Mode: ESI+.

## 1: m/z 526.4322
89.0598 (100), 133.0859 (65), 327.2010 (27, C14H31O8+), 177.1122 (17), 71.0858 (11, C5H11+), 57.0704 (10, C4H9+), 85.1013 (7, C6H13+), 328.2047 (4), 87.0442 (4), 134.0890 (4), 90.0632 (4), 73.0288 (4), 447.3472 (3), 283.1751 (3)
Call: Likely formula C27H56O8 ([M+NH4]+, ion C27H60NO8+). Retention 5.6 min.
Possible structures for C27H56O8 [M+NH4]+ (probability): CCCCCCCCCCCCCOCCOCCOCCOCCOCCOCCOCCO (0.19) | CCCCCCCCCCCC(C)OCCOCCOCCOCCOCCOCCOCCO (in silico) (0.10) | something else (0.71)

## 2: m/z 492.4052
109.1012 (100, C8H13+), 81.0701 (80, C6H9+), 95.0855 (67, C7H11+), 107.0855 (66, C8H11+), 135.1168 (53, C10H15+), 153.1275 (48, C10H17O+), 121.1012 (48), 123.1168 (46, C9H15+), 147.1168 (43, C11H15+), 93.0699 (41, C7H9+), 69.0702 (40, C5H9+), 133.1012 (33, C10H13+), 451.3183 (33), 289.2157 (32, C19H29O2+)
Call: Likely formula C30H50O4 ([M+NH4]+, ion C30H54NO4+). Retention 5.6 min.

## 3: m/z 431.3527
151.0754 (100, C9H11O2+), 119.0855 (81, C9H11+), 263.2002 (73, C17H27O2+), 245.1899 (53, C17H25O+), 95.0855 (52, C7H11+), 85.0649 (46, C5H9O+), 413.3407 (45, C28H45O2+), 135.0804 (38, C9H11O+), 431.3568 (32, C28H47O3+ precursor), 133.1011 (30, C10H13+), 412.3285 (25), 352.3084 (25), 89.0597 (24), 107.0855 (23, C8H11+)
Call: Ion formula C28H47O3+; adduct and structure open. Retention 5.6 min.

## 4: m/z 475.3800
121.1012 (100), 109.1012 (76, C8H13+), 95.0856 (71, C7H11+), 123.1168 (64, C9H15+), 81.0701 (54, C6H9+), 107.0856 (46, C8H11+), 135.1168 (41, C10H15+), 167.1067 (32, C10H15O2+), 93.0699 (31, C7H9+), 165.0911 (31, C10H13O2+), 179.0704 (31), 69.0702 (30, C5H9+), 149.1326 (30, C11H17+), 133.1011 (29, C10H13+)
Call: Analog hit: Protopanaxadiol | CC(C)=CCCC(C)(O)C1CCC2(C)C1C(O)CC1C3(C)CCC(O)C(C)(C)C3CCC12C | [M+H-H2O]+ | delta +31.9898 | +O2. That gives C30H51O4+. Most simply two more oxygens, position undetermined. Treat the relationship as a lead only. Retention 5.5 min.

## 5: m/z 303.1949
303.1946 (100, C19H27O3+ precursor), 257.1898 (29, C18H25O+), 137.0961 (20, C9H13O+), 121.1012 (20), 177.0909 (12, C11H13O2+), 256.2138 (11), 149.0961 (9, C10H13O+), 139.1116 (9, C9H15O+), 95.0855 (9, C7H11+), 258.1931 (7), 91.0542 (7, C7H7+), 109.1012 (7, C8H13+), 147.1168 (7, C11H15+), 239.1792 (6, C18H23+)
Call: Ion formula C19H27O3+; adduct and structure open. Retention 4.8 min.

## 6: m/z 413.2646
413.2661 (100, C24H38NaO4+ precursor), 355.2633 (18), 337.2523 (6), 373.2737 (5), 159.1169 (3, C12H15+), 213.1635 (2, C16H21+), 95.0855 (2, C7H11+), 133.1012 (2, C10H13+), 147.1167 (2, C11H15+), 135.1169 (2, C10H15+), 107.0856 (2, C8H11+), 359.2849 (2), 109.1012 (2, C8H13+), 145.1012 (2, C11H13+)
Call: Ion formula C24H38NaO4+; adduct and structure open. Retention 5.0 min.

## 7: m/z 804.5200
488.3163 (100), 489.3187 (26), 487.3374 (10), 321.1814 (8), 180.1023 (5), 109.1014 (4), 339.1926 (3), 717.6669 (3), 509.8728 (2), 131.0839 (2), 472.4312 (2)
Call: No confident match or formula. Retention 5.1 min.

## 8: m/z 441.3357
299.2573 (100, C18H35O3+), 149.0961 (84, C10H13O+), 300.2608 (31), 95.0855 (25, C7H11+), 109.1012 (25, C8H13+), 81.0700 (22, C6H9+), 57.0704 (16, C4H9+), 123.1168 (15, C9H15+), 441.3397 (14, C29H45O3+ precursor), 165.0910 (14, C10H13O2+), 69.0702 (13, C5H9+), 71.0858 (13, C5H11+), 83.0857 (11, C6H11+), 107.0856 (10, C8H11+)
Call: Ion formula C29H45O3+; adduct and structure open. Retention 4.9 min.

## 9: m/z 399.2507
199.0730 (100, C6H16O5P+), 57.0704 (74, C4H9+), 101.0962 (46, C6H13O+), 299.1614 (41, C12H28O6P+), 83.0857 (32, C6H11+), 55.0548 (30, C4H7+), 143.0105 (18, C2H8O5P+), 98.9842 (14, H4O4P+), 399.2496 (11, C18H40O7P+ precursor), 200.0764 (7), 59.0497 (6, C3H7O+), 124.9998 (6, C2H6O4P+), 95.0856 (6, C7H11+), 300.1649 (6)
Call: Ion formula C18H40O7P+; adduct and structure open. Likely class: Organic phosphoric acids and derivatives. Retention 5.3 min.

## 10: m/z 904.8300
95.0855 (100, C7H11+), 81.0700 (92, C6H9+), 603.5334 (71, C39H71O4+), 57.0705 (52, C4H9+), 67.0546 (49, C5H7+), 71.0859 (47, C5H11+), 109.1014 (47, C8H13+), 69.0701 (46, C5H9+), 605.5491 (43, C39H73O4+), 97.1012 (31, C7H13+), 83.0857 (30, C6H11+), 85.1013 (28, C6H13+), 604.5344 (27), 606.5471 (22, C38H72NO4+)
Call: Ion formula C57H110NO6+; adduct and structure open. Likely class: Glycerolipids. Retention 6.6 min.

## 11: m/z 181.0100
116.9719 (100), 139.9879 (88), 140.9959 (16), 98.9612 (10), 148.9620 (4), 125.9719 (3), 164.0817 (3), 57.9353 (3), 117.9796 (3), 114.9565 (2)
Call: No annotation. Retention 6.4 min.

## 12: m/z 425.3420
149.0962 (100, C10H13O+), 165.0911 (58, C10H13O2+), 425.3422 (31, C29H45O2+ precursor), 81.0701 (18, C6H9+), 95.0855 (18, C7H11+), 109.1012 (17, C8H13+), 189.1272 (16, C13H17O+), 69.0702 (13, C5H9+), 161.0961 (12, C11H13O+), 150.0995 (11), 123.1169 (10, C9H15+), 107.0854 (9, C8H11+), 121.1012 (8), 135.1169 (8, C10H15+)
Call: Ion formula C29H45O2+; adduct and structure open. Retention 5.2 min.

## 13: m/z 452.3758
381.3155 (100, C27H41O+), 165.0910 (78, C10H13O2+), 95.0856 (66, C7H11+), 109.1013 (57, C8H13+), 81.0701 (50, C6H9+), 121.1012 (46), 399.3275 (46, C27H43O2+), 145.1012 (45, C11H13+), 251.1796 (44), 159.1169 (41, C12H15+), 149.0962 (41, C10H13O+), 107.0856 (39, C8H11+), 417.3366 (36, C27H45O3+), 147.1169 (35, C11H15+)
Call: Formula C27H46O4 ([M+NH4]+), rings plus double bonds: 5. No structure assigned. Retention 4.9 min.

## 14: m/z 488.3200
121.1012 (100), 203.1066 (92, C13H15O2+), 109.1012 (74, C8H13+), 95.0856 (68, C7H11+), 107.0855 (59, C8H11+), 165.0910 (59, C10H13O2+), 81.0701 (56, C6H9+), 123.1168 (55, C9H15+), 149.0963 (55, C10H13O+), 187.1118 (51, C13H15O+), 133.1013 (45, C10H13+), 93.0699 (43, C7H9+), 167.1068 (40, C10H15O2+), 159.1168 (38, C12H15+)
Call: Ion C25H46NO8+; neutral C25H42O8, RDBE 5; structure open. Retention 4.9 min.

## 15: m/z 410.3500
149.0962 (100, C10H13O+), 89.0598 (46), 133.0859 (27), 239.1489 (17, C10H23O6+), 57.0704 (12, C4H9+), 95.0856 (10, C7H11+), 393.3202 (10, C21H45O6+), 71.0858 (10, C5H11+), 81.0701 (9, C6H9+), 85.1013 (8, C6H13+), 109.1012 (7, C8H13+), 69.0703 (6, C5H9+), 177.1125 (5), 189.1275 (4, C13H17O+)
Call: Likely formula C21H44O6 ([M+NH4]+, ion C21H48NO6+). Likely class: Organooxygen compounds. Retention 5.4 min.
Possible structures for C21H44O6 [M+NH4]+ (probability): 2-[2-[2-[2-(2-undecoxyethoxy)ethoxy]ethoxy]ethoxy]ethanol, CCCCCCCCCCCOCCOCCOCCOCCOCCO (0.48) | CCCCCCC(C)CCCOCCOCCOCCOCCOCCO (0.03) | something else (0.49)

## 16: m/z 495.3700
149.0962 (100, C10H13O+), 165.0910 (87, C10H13O2+), 109.1012 (27, C8H13+), 189.1272 (27, C13H17O+), 419.1927 (24), 81.0700 (24, C6H9+), 95.0855 (22, C7H11+), 205.1221 (19, C13H17O2+), 184.0733 (19, C9H12O4+•), 123.1169 (15, C9H15+), 417.1762 (14), 425.3431 (14), 437.2025 (13), 441.3369 (13, C29H45O3+)
Call: Likely formula C29H50O6 ([M+H]+, ion C29H51O6+). Likely class: Prenol lipids. Retention 4.9 min.

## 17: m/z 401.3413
383.3309 (100, C27H43O+), 384.3339 (33), 365.3204 (24, C27H41+), 89.0598 (21), 109.1013 (20, C8H13+), 133.1010 (18, C10H13+), 401.3410 (17, C27H45O2+ precursor), 95.0856 (16, C7H11+), 133.0860 (15), 157.1013 (14, C12H13+), 81.0701 (9, C6H9+), 159.1169 (8, C12H15+), 69.0701 (8, C5H9+), 73.0288 (8, C3H5O2+)
Call: Ion formula C27H45O2+; adduct and structure open. Retention 5.8 min.
Possible structures for C27H44O2 [M+H]+ (probability): C=C1CCC(O)CC1=CC=C1C(O)CCC2(C)C1CCC2C(C)CCCC(C)C (0.09) | 7-alpha-hydroxy-4-cholesten-3-one, CC(C)CCCC(C)C1CCC2C3C(O)CC4=CC(=O)CCC4(C)C3CCC12C (0.05) | alfacalcidol, C=C1C(=CC=C2CCCC3(C)C2CCC3C(C)CCCC(C)C)CC(O)CC1O (0.04) | Cholesta-5,7-diene-1,3-diol, CC(C)CCCC(C)C1CCC2C3=CC=C4CC(O)CC(O)C4(C)C3CCC21C (0.03) | something else (0.79)

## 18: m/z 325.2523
325.2517 (100, C23H33O+ precursor), 147.1168 (58, C11H15+), 145.1012 (22, C11H13+), 307.2408 (22, C23H31+), 95.0855 (11, C7H11+), 199.1479 (10, C15H19+), 81.0701 (9, C6H9+), 109.1011 (9, C8H13+), 107.0856 (9, C8H11+), 159.1166 (9, C12H15+), 161.1322 (9, C12H17+), 215.1799 (8, C16H23+), 213.1633 (8, C16H21+), 119.0856 (8, C9H11+)
Call: Ion formula C23H33O+; adduct and structure open. Retention 4.8 min.

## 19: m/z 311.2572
279.2314 (100, C18H31O2+), 95.0856 (75, C7H11+), 71.0859 (74, C5H11+), 81.0702 (64, C6H9+), 83.0858 (62, C6H11+), 99.0805 (59, C6H11O+), 69.0702 (54, C5H9+), 109.1012 (53, C8H13+), 57.0704 (45, C4H9+), 147.1167 (42, C11H15+), 67.0546 (41, C5H7+), 121.1014 (37), 261.2210 (37, C18H29O+), 135.1168 (33, C10H15+)
Call: Ion formula C19H35O3+; adduct and structure open. Retention 5.3 min.

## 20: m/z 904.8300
95.0856 (100, C7H11+), 81.0701 (79, C6H9+), 603.5342 (70, C39H71O4+), 67.0547 (64, C5H7+), 109.1012 (54, C8H13+), 83.0858 (53, C6H11+), 57.0704 (49, C4H9+), 605.5454 (49), 69.0702 (47, C5H9+), 71.0858 (46, C5H11+), 604.5406 (40, C39H72O4+•), 123.1167 (33, C9H15+), 97.1012 (29, C7H13+), 85.1014 (26, C6H13+)
Call: Level 3: TG 54:2 | C57H106O6 | [M+NH4]+. Retention 7.0 min.

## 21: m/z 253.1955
253.1962 (100, C19H25+ precursor), 69.0703 (70, C5H9+), 71.0858 (60, C5H11+), 95.0855 (60, C7H11+), 81.0701 (48, C6H9+), 99.0804 (47), 83.0857 (43, C6H11+), 109.1012 (38, C8H13+), 197.1323 (36, C15H17+), 97.1014 (31, C7H13+), 211.1483 (28, C16H19+), 67.0546 (27, C5H7+), 57.0704 (27, C4H9+), 133.1011 (25, C10H13+)
Call: Ion formula C19H25+; adduct and structure open. Retention 5.2 min.

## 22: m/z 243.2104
243.2106 (100, C18H27+ precursor), 81.0700 (17, C6H9+), 95.0855 (14, C7H11+), 149.1326 (13, C11H17+), 147.1168 (13, C11H15+), 187.1481 (12, C14H19+), 135.1168 (11, C10H15+), 161.1326 (10, C12H17+), 133.1011 (9, C10H13+), 107.0855 (8, C8H11+), 109.1011 (8, C8H13+), 121.1012 (7), 201.1636 (6, C15H21+), 173.1326 (6, C13H17+)
Call: Ion formula C18H27+; adduct and structure open. Retention 5.0 min.

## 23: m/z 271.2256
113.0961 (100, C7H13O+), 85.1013 (96, C6H13+), 95.0856 (69, C7H11+), 109.1013 (56, C8H13+), 69.0702 (54, C5H9+), 57.0704 (53, C4H9+), 81.0701 (51, C6H9+), 97.1012 (51, C7H13+), 83.0857 (46, C6H11+), 271.2236 (45), 217.1952 (42, C16H25+), 107.0856 (30, C8H11+), 123.1167 (28, C9H15+), 111.1169 (27, C8H15+)
Call: Likely formula C16H30O3 ([M+H]+, ion C16H31O3+). Retention 5.2 min.
Possible structures for C16H30O3 [M+H]+ (probability): 10-keto palmitic acid, CCCCCCC(=O)CCCCCCCCC(=O)O (0.30) | something else (0.70)

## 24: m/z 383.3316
383.3313 (100, C27H43O+ precursor), 81.0701 (27, C6H9+), 95.0856 (24, C7H11+), 159.1171 (21, C12H15+), 109.1012 (19, C8H13+), 107.0855 (17, C8H11+), 145.1012 (17, C11H13+), 213.1636 (16, C16H21+), 121.1013 (16), 147.1169 (14, C11H15+), 105.0699 (14, C8H9+), 133.1011 (14, C10H13+), 255.2106 (13, C19H27+), 119.0856 (13, C9H11+)
Call: Ion formula C27H43O+; adduct and structure open. May be an in-source fragment. Retention 5.1 min.

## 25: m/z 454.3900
383.3309 (100, C27H43O+), 313.2731 (62, C19H37O3+), 401.3413 (45, C27H45O2+), 95.0856 (35, C7H11+), 109.1012 (32, C8H13+), 384.3343 (32), 81.0700 (29, C6H9+), 121.1012 (21), 107.0855 (21, C8H11+), 145.1011 (19, C11H13+), 159.1168 (18, C12H15+), 149.0961 (17, C10H13O+), 69.0702 (16, C5H9+), 93.0700 (16, C7H9+)
Call: Ion formula C27H52NO4+; adduct and structure open. Likely class: Steroids and steroid derivatives. Retention 5.1 min.

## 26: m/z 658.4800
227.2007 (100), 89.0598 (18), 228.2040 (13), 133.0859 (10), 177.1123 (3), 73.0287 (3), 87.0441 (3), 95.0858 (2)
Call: No annotation. Retention 5.3 min.

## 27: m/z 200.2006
200.2009 (100, C12H26NO+ precursor), 69.0703 (29, C5H9+), 83.0857 (20, C6H11+), 84.0809 (18, C5H10N+), 70.0655 (17, C4H8N+), 55.0548 (15, C4H7+), 97.1012 (11, C7H13+), 111.1170 (11, C8H15+), 74.0967 (8, C4H12N+), 57.0704 (7, C4H9+), 182.1904 (5, C12H24N+), 128.9509 (4), 148.9772 (4), 95.0856 (4, C7H11+)
Call: Likely formula C12H25NO ([M+H]+, ion C12H26NO+). Retention 5.5 min.

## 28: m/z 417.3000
165.0910 (100, C10H13O2+), 205.1223 (15, C13H17O2+), 164.0833 (15, C10H12O2+•), 399.2889 (11, C26H39O3+), 177.0910 (10, C11H13O2+), 149.0961 (10, C10H13O+), 400.2949 (10), 191.1064 (8, C12H15O2+), 81.0700 (8, C6H9+), 95.0855 (8, C7H11+), 166.0944 (7), 203.1065 (7, C13H15O2+), 417.2993 (6, C26H41O4+ precursor), 163.1118 (5, C11H15O+)
Call: Ion formula C26H41O4+; adduct and structure open. Likely class: Prenol lipids. Retention 5.6 min.

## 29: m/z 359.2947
95.0856 (100, C7H11+), 135.1168 (97, C10H15+), 149.1326 (87, C11H17+), 81.0701 (79, C6H9+), 359.2947 (70, C24H39O2+ precursor), 121.1012 (67), 109.1012 (66, C8H13+), 163.1482 (52, C12H19+), 107.0855 (40, C8H11+), 195.1380 (36, C12H19O2+), 177.1638 (30, C13H21+), 123.1168 (26, C9H15+), 93.0699 (25, C7H9+), 83.0857 (21, C6H11+)
Call: Ion formula C24H39O2+; adduct and structure open. Retention 5.4 min.

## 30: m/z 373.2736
177.0910 (100, C11H13O2+), 137.0597 (63, C8H9O2+), 191.1066 (45, C12H15O2+), 355.2637 (44, C24H35O2+), 163.0755 (38, C10H11O2+), 373.2741 (35, C24H37O3+ precursor), 95.0856 (20, C7H11+), 165.0912 (19, C10H13O2+), 81.0700 (19, C6H9+), 161.0961 (18, C11H13O+), 149.0962 (17, C10H13O+), 109.1012 (16, C8H13+), 327.2676 (15, C23H35O+), 175.1118 (15, C12H15O+)
Call: Ion formula C24H37O3+; adduct and structure open. Retention 5.4 min.

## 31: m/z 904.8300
89.0598 (100), 95.0856 (59, C7H11+), 133.0859 (58), 57.0704 (49, C4H9+), 81.0702 (47, C6H9+), 603.5329 (47, C39H71O4+), 71.0857 (41, C5H11+), 85.1012 (40, C6H13+), 83.0857 (37, C6H11+), 109.1012 (35, C8H13+), 69.0702 (35, C5H9+), 67.0546 (32, C5H7+), 97.1012 (30, C7H13+), 605.5482 (21, C39H73O4+)
Call: Level 3: TG 54:2 | C57H106O6 | [M+NH4]+. Retention 6.1 min.

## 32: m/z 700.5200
73.0287 (100, C3H5O2+), 89.0599 (71, C4H9O2+), 133.0860 (49, C6H13O3+), 71.0859 (12, C5H11+), 87.0441 (12, C4H7O2+), 57.0706 (12, C4H9+), 85.1013 (11, C6H13+), 95.0853 (8, C7H11+), 124.0806 (7), 627.6072 (6), 447.3446 (6), 59.0495 (6, C3H7O+), 69.0702 (5, C5H9+), 70.1014 (4)
Call: Likely formula C35H70O12 ([M+NH4]+, ion C35H74NO12+). Retention 5.8 min.
Possible structures for C35H70O12 [M+NH4]+ (probability): CCCCCCCCCCCCOCCOCCOCCOCCOCCOCCOCCOCCOCCOCCC(=O)OCC (0.10) | CCCCCCCCCCCCCOCCOCCOCCOCCOCCOCCOCCOCCOCCOCCC(=O)OC (0.07) | something else (0.83)

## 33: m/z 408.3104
355.2632 (100, C24H35O2+), 337.2521 (44, C24H33O+), 373.2737 (38, C24H37O3+), 356.2664 (29), 338.2556 (13), 374.2770 (11), 408.3106 (9, C24H42NO4+ precursor), 319.2415 (9, C24H31+), 213.1637 (8, C16H21+), 159.1169 (5, C12H15+), 285.2207 (4), 147.1167 (4, C11H15+), 107.0855 (4), 121.1011 (4)
Call: Ion formula C24H42NO4+; adduct and structure open. Retention 5.0 min.

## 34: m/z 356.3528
109.1013 (100, C8H13+), 338.3418 (46, C22H44NO+), 95.0855 (31, C7H11+), 81.0701 (31, C6H9+), 83.0856 (30, C6H11+), 69.0702 (27, C5H9+), 97.1013 (26, C7H13+), 57.0704 (25, C4H9+), 135.1167 (20, C10H15+), 282.2784 (19), 67.0546 (17, C5H7+), 71.0858 (17, C5H11+), 123.1169 (14, C9H15+), 121.1013 (14)
Call: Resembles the [M+H]+ spectrum of FA 22:1 (m/z 339.3258); the precursor differs by +H3N. Ion formula C22H46NO2+. The scaffold is a hypothesis. Retention 5.6 min.

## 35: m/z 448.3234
75.0266 (100, C3H7S+), 430.3138 (68, C27H44NOS+), 92.0528 (28, C3H10NS+), 431.3154 (22), 175.1117 (16, C12H15O+), 95.0855 (15, C7H11+), 109.1012 (15, C8H13+), 448.3226 (15, C27H46NO2S+ precursor), 81.0701 (14, C6H9+), 107.0854 (14, C8H11+), 339.2690 (13, C24H35O+), 174.0947 (12, C8H16NOS+), 135.1168 (12, C10H15+), 215.1796 (11, C16H23+)
Call: Tentative composition C27H46NO2S+. Retention 4.9 min.

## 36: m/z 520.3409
184.0734 (100, C5H15NO4P+), 104.1070 (78, C5H14NO+), 339.2511 (20, C20H35O4+), 121.1012 (18), 95.0856 (17, C7H11+), 107.0856 (17, C8H11+), 81.0701 (17, C6H9+), 520.3359 (16, C26H51NO7P+ precursor), 109.1012 (16, C8H13+), 86.0965 (15, C5H12N+), 93.0699 (12, C7H9+), 123.1169 (12, C9H15+), 133.1010 (9, C10H13+), 147.1170 (9, C11H15+)
Call: Fragments are those of a lysophosphatidylcholine. Mass fits LPC 18:2, C26H50NO7P, as [M+H]+. Retention 5.1 min.

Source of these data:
Source: Rattus norvegicus
Mass spectrometer: Q Exactive
Material: feces
Data set: ONR RatStudy
Accession: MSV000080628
